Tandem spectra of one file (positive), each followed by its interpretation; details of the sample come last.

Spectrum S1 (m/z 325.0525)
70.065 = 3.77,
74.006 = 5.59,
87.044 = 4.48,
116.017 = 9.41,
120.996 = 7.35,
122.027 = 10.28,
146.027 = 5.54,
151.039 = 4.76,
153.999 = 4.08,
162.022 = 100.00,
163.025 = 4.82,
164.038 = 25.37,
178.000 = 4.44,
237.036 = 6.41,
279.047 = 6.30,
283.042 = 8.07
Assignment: Peaks explained: 164.038 C5H10NO3S+, 162.022 C5H8NO3S+, 122.027 C3H8NO2S+, 116.017 C4H6NOS+. Level 2: N,N'-Diacetyl-L-cystine | C10H16N2O6S2 | [M+H]+ | CC(=O)NC(CSSCC(NC(C)=O)C(=O)O)C(=O)O. (Organic acids and derivatives > Carboxylic acids and derivatives). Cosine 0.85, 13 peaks. RT 43 s.

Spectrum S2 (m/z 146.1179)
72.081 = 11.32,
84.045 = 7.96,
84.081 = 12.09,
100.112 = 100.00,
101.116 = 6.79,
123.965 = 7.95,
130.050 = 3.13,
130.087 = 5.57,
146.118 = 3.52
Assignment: Peaks explained: 100.112 C6H14N+, 84.081 C5H10N+, 72.081 C4H10N+. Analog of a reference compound (CCC=CCCCNC(C(=O)O)C(C)C); mass difference -68.0626, -C5H8. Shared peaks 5, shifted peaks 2. So [M+H]+ of C7H15NO2. Treat the relationship as a lead only. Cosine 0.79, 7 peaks. RT 47 s.

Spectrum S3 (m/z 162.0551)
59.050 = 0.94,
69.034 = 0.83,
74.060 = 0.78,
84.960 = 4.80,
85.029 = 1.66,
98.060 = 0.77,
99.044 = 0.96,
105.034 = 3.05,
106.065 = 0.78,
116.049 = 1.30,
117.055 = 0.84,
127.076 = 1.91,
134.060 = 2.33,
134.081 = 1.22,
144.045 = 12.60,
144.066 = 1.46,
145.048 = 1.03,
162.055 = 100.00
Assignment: Fragment formulas: 144.045 C9H6NO+, 134.060 C8H8NO+, 116.049 C8H6N+, 105.034 C7H5O+, 85.029 C4H5O2+, 69.034 C4H5O+. Ion C9H8NO2+, likely [M+H]+ of C9H7NO2; structure open. Estimated probability 0.98. RT 49 s.
Candidates for C9H7NO2 [M+H]+, with the chance of each: 10% Quinoline-4,8-diol, Oc1ccnc2c(O)cccc12; 8% 5-hydroxy-1H-quinolin-2-one, O=c1ccc2c(O)cccc2[nH]1; 7% 2,8-Quinolinediol, O=c1ccc2cccc(O)c2[nH]1; 3% 3,4-dihydroxyquinoline, Oc1cnc2ccccc2c1O; 72% something else

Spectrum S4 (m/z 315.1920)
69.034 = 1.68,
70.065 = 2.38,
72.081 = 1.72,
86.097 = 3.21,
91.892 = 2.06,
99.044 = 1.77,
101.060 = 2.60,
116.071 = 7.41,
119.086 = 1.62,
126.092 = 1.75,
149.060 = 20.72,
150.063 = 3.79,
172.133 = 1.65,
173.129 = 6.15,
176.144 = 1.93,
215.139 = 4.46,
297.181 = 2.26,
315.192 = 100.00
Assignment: Peaks explained: 173.129 C8H17N2O2+, 149.060 C9H9O2+, 116.071 C5H10NO2+. Tentative composition C15H27N2O5+. Estimated probability 0.60. RT 51 s.
Candidates for C15H26N2O5 [M+H]+, with the chance of each: 37% CC(C)C(NC(=O)OC(C)(C)C)C(=O)N1CCCC1C(=O)O; 5% CCC(O)C(=O)NC(C(=O)N1CCCC1C(=O)O)C(C)CC; 58% something else

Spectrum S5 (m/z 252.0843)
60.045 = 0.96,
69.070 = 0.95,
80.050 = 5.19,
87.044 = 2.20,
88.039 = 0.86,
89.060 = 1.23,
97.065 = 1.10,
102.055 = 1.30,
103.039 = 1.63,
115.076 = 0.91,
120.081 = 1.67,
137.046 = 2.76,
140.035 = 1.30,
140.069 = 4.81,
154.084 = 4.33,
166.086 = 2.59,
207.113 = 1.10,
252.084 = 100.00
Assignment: Ion formula C10H15NNaO5+; adduct and structure open. Likely class: Carboxylic acids and derivatives. This ion alone may not settle the call. Estimated probability 0.98. RT 54 s.

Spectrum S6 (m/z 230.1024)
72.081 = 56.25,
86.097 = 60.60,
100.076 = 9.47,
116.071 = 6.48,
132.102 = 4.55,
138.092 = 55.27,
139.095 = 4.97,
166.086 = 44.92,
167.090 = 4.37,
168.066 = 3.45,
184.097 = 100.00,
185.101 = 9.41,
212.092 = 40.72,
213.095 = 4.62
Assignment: Fragments: 184.097 C9H14NO3+, 86.097 C5H12N+. Ion formula C10H16NO5+; adduct and structure open. Estimated probability 1.00. RT 55 s.

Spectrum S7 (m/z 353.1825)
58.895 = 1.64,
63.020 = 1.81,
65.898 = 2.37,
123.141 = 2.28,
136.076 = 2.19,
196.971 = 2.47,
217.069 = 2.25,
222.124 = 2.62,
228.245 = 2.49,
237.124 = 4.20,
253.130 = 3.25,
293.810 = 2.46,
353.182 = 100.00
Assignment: No confident match or formula. RT 76 s.

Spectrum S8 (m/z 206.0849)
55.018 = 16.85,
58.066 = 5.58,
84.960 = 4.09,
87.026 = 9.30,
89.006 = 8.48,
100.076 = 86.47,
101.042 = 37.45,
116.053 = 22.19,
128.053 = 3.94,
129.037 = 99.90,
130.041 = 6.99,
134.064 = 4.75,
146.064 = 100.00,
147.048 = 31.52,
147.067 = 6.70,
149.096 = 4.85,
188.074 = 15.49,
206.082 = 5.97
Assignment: Fragment formulas: 146.064 C6H12NOS+, 129.037 C6H9OS+. Ion C8H16NO3S+, likely [M+H]+ of C8H15NO3S; structure open. Estimated probability 0.91. RT 93 s.
Candidates for C8H15NO3S [M+H]+, with the chance of each: 12% 3-[(2R)-2-acetamidopropyl]sulfanylpropanoic acid, CC(=O)NC(C)CSCCC(=O)O; 8% 3-(3-acetamidopropylsulfanyl)propanoic acid, CC(=O)NCCCSCCC(=O)O; 80% something else

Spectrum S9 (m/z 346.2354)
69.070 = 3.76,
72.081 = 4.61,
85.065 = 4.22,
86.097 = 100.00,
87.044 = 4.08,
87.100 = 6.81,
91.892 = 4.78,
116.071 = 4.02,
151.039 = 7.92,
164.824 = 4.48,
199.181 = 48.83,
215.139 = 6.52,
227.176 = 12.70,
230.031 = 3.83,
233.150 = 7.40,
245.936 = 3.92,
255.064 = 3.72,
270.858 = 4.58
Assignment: Main product ions: 227.176 C12H23N2O2+, 199.181 C11H23N2O+, 86.097 C5H12N+. Ion C16H32N3O5+, likely [M+H]+ of C16H31N3O5; structure open. Likely class: Polypeptides. Estimated probability 0.95. RT 108 s.

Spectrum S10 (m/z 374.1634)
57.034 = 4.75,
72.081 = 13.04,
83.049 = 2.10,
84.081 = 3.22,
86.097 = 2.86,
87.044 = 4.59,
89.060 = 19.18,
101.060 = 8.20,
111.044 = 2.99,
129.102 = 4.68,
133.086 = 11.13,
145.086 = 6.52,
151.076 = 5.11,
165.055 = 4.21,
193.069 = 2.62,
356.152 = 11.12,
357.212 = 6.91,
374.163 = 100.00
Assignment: Main product ions: 133.086 C6H13O3+, 89.060 C4H9O2+, 72.081 C4H10N+. Tentative composition C17H28NO6S+. Estimated probability 0.60. RT 126 s.

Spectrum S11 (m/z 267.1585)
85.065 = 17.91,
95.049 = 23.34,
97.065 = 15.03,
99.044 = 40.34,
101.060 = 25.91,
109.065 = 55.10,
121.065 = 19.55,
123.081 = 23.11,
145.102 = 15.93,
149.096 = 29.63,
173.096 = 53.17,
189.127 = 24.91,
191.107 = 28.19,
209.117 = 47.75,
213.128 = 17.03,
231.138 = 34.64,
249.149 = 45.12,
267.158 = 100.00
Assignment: Unknown. RT 146 s.

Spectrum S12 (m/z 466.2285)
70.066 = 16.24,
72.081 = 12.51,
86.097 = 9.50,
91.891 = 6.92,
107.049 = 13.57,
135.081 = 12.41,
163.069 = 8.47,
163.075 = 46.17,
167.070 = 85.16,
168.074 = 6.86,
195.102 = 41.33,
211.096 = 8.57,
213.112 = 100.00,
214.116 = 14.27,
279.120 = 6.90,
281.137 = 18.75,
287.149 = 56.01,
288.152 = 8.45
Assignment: Assigned ions: 287.149 C14H23O6+, 213.112 C11H17O4+, 167.070 C9H11O3+. Ion C20H36NO11+, likely [M+NH4]+ of C20H32O11; structure open. Estimated probability 0.96. RT 147 s.
Candidates for C20H32O11 [M+NH4]+, with the chance of each: 14% COc1cc(CCCO)cc(OC)c1OC(CO)COC1OC(CO)C(O)C(O)C1O (in silico); 6% COc1cc(OC(CO)COC2OC(CO)C(O)C(O)C2O)c(OC)cc1CCCO; 80% something else

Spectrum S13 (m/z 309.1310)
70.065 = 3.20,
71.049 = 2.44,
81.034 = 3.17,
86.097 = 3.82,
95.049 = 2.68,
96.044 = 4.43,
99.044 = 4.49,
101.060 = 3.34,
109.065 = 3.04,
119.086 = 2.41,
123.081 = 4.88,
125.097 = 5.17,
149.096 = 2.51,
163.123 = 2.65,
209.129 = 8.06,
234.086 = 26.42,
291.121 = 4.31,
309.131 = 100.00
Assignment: Assigned ions: 125.097 C8H13O+, 123.081 C8H11O+. Ion C12H17N6O4+; neutral C12H16N6O4, RDBE 8; structure open. RT 158 s.

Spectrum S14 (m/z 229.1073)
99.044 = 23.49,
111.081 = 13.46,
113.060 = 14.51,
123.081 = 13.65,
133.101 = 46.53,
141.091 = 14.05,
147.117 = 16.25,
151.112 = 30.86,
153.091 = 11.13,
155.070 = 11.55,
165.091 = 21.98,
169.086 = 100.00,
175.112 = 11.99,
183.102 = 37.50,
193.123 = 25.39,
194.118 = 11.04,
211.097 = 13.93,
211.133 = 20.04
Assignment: Fragment formulas: 183.102 C10H15O3+, 169.086 C9H13O3+, 165.091 C10H13O2+, 151.112 C10H15O+, 133.101 C10H13+, 99.044 C5H7O2+. Ion formula C11H17O5+; adduct and structure open. Estimated probability 0.99. RT 160 s.

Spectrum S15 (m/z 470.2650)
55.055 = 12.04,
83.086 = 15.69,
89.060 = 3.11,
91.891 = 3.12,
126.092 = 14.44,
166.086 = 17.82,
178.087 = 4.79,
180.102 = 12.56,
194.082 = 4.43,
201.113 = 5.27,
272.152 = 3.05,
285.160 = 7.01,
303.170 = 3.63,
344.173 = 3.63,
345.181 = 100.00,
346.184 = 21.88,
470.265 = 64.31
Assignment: Ion formula C26H36N3O5+; adduct and structure open. Possibly formed in the source. Estimated probability 0.93. RT 198 s.

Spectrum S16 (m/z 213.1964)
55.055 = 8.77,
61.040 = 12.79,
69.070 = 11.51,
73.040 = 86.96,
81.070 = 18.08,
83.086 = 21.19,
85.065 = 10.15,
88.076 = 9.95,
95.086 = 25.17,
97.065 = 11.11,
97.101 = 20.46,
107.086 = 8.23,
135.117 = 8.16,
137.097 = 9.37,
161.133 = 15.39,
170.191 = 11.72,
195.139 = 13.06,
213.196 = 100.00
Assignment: Peaks explained: 95.086 C7H11+, 83.086 C6H11+, 73.040 C2H5N2O+. Ion C12H25N2O+, likely [M+H]+ of C12H24N2O; structure open. Estimated probability 0.77. RT 224 s.
Candidates for C12H24N2O [M+H]+, with the chance of each: 20% C=CCCCCCCCCCNC(N)=O (in silico); 80% something else

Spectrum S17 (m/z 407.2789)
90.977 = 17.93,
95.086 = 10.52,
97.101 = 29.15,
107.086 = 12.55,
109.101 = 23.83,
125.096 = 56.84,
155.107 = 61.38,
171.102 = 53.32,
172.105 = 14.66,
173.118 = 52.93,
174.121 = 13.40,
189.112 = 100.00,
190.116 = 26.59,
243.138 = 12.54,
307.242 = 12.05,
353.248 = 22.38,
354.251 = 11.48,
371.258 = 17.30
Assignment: Fragment formulas: 189.112 C9H17O4+, 171.102 C9H15O3+, 155.107 C9H15O2+, 125.096 C8H13O+. Tentative composition C24H39O5+. Estimated probability 0.78. RT 244 s.

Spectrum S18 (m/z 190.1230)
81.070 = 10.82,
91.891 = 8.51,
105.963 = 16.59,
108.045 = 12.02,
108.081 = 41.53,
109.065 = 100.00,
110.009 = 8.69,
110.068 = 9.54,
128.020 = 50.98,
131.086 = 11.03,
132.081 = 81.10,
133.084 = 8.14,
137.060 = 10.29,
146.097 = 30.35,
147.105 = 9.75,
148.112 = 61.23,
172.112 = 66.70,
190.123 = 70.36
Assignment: Fragment formulas: 172.112 C12H14N+, 148.112 C10H14N+, 132.081 C9H10N+, 109.065 C7H9O+. Ion C12H16NO+, likely [M+H]+ of C12H15NO; structure open. Estimated probability 0.87. RT 252 s.

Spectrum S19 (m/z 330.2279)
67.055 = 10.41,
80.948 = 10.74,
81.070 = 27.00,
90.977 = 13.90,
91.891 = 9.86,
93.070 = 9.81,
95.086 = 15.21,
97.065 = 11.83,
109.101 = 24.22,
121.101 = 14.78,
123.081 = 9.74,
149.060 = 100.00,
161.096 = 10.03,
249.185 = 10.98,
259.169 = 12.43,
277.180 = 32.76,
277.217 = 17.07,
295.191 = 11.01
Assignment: Peaks explained: 277.180 C17H25O3+, 149.060 C9H9O2+, 109.101 C8H13+, 81.070 C6H9+. Ion formula C17H32NO5+; adduct and structure open. Estimated probability 0.92. RT 254 s.
Candidates for C17H28O5 [M+NH4]+, with the chance of each: 8% Methynolide, CCC1OC(=O)C(C)C(O)C(C)CC(C)C(=O)C=CC1(C)O; 3% 4beta-acetoxy-9beta-10beta-15alpha-trihydroxyprobotrydial, CC(=O)OC1CC(C)C2C(O)C(O)C3(C)CC(C)(C)C1C23O; 89% something else

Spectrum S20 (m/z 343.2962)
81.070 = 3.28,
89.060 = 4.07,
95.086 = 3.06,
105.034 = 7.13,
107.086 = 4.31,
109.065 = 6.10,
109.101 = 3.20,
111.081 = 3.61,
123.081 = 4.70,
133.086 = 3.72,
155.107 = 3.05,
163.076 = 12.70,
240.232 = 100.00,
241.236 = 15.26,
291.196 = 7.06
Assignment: Assigned ions: 240.232 C15H30NO+, 109.101 C8H13+, 95.086 C7H11+. Tentative: Lauramidopropyl betaine (C19H39N2O3, [M]+), CCCCCCCCCCCC(=O)NCCC[N+](C)(C)CC(=O)O, or a close isomer. Chain isomers are possible. (Organic acids and derivatives > Carboxylic acids and derivatives). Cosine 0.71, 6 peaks. RT 256 s.

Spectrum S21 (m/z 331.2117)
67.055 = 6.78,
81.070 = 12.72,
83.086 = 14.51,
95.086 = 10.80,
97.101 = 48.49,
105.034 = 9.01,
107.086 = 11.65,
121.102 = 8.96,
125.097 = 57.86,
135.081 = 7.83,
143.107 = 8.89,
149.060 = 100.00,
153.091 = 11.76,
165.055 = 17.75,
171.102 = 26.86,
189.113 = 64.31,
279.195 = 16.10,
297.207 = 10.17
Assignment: Main product ions: 189.113 C9H17O4+, 171.102 C9H15O3+, 165.055 C9H9O3+, 149.060 C9H9O2+, 125.097 C8H13O+, 97.101 C7H13+. Ion C17H31O6+, likely [M+H]+ of C17H30O6; structure open. Estimated probability 0.73. RT 264 s.

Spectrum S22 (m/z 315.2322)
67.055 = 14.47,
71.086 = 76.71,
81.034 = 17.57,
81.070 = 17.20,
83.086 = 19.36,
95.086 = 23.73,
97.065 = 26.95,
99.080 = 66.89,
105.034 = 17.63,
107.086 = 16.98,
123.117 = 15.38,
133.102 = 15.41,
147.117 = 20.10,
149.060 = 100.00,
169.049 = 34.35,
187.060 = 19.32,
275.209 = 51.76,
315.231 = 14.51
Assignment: Peaks explained: 149.060 C9H9O2+, 147.117 C11H15+, 99.080 C6H11O+, 97.065 C6H9O+, 95.086 C7H11+, 71.086 C5H11+. Ion formula C21H31O2+; adduct and structure open. Estimated probability 0.98. RT 296 s.

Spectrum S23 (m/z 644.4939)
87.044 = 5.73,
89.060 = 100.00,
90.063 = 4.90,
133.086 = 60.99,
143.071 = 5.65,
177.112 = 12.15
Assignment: Fragment formulas: 177.112 C8H17O4+, 133.086 C6H13O3+, 89.060 C4H9O2+, 87.044 C4H7O2+. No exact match. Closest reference: Polidocanol, CCCCCCCCCCCCOCCOCCOCCOCCOCCOCCOCCOCCOCCO ([M+NH4]+ 600.4681), shifted by +44.0262 (+C2H4O). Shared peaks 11, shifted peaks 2. That gives C32H66O11 ([M+NH4]+). Treat the relationship as a lead only. RT 352 s.

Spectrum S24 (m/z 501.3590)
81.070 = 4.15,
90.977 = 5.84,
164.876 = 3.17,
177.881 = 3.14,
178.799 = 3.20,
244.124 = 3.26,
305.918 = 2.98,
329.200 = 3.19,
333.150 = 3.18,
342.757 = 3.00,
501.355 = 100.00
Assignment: No annotation. RT 362 s.

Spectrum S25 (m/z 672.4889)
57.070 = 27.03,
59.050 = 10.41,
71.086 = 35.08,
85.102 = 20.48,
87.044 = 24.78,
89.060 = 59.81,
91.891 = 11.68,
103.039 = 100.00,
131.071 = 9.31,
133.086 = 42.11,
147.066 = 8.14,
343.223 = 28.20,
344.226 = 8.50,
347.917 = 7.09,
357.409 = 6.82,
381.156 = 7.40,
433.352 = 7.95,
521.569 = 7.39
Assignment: Main product ions: 103.039 C4H7O3+, 89.060 C4H9O2+. Ion C33H70NO12+, likely [M+NH4]+ of C33H66O12; structure open. Likely class: Carboxylic acids and derivatives. Estimated probability 0.94. RT 366 s.
Candidates for C33H66O12 [M+NH4]+, with the chance of each: 52% CCCCCCCCCCCCCOCCOCCOCCOCCOCCOCCOCCOCCOCCOCC(=O)O; 48% something else

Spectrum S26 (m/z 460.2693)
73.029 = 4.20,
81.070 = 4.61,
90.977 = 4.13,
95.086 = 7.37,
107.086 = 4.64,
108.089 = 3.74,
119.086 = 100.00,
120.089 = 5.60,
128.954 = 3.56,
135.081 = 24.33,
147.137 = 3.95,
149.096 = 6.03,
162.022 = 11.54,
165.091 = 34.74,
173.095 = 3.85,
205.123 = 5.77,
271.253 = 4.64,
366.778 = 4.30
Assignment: Fragment formulas: 165.091 C10H13O2+, 135.081 C9H11O+, 119.086 C9H11+, 95.086 C7H11+. Ion formula C26H38NO6+; adduct and structure open. Estimated probability 0.98. RT 399 s.

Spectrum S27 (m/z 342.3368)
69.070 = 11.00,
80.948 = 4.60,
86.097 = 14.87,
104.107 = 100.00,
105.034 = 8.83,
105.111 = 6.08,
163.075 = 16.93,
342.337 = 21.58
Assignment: Fragments: 104.107 C5H14NO+, 86.097 C5H12N+, 69.070 C5H9+. Ion C21H44NO2+, likely [M+H]+ of C21H43NO2; structure open. Estimated probability 0.92. RT 404 s.
Candidates for C21H43NO2 [M+H]+, with the chance of each: 30% N-[(2R)-1-hydroxy-3-methylbutan-2-yl]hexadecanamide, CCCCCCCCCCCCCCCC(=O)NC(CO)C(C)C; 70% something else

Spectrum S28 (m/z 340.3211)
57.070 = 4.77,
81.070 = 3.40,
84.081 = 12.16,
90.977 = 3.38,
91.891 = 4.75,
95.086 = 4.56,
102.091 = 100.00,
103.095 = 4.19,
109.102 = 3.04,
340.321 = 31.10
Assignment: Peaks explained: 102.091 C5H12NO+, 95.086 C7H11+, 84.081 C5H10N+, 57.070 C4H9+. Ion formula C21H42NO2+; adduct and structure open. Estimated probability 1.00. RT 417 s.

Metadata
Organism or sample type: Homo sapiens
Mass spectrometer: Q Exactive
Study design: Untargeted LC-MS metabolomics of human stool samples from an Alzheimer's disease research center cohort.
Material: stool
Title: U19 Stanford ADRC Samples
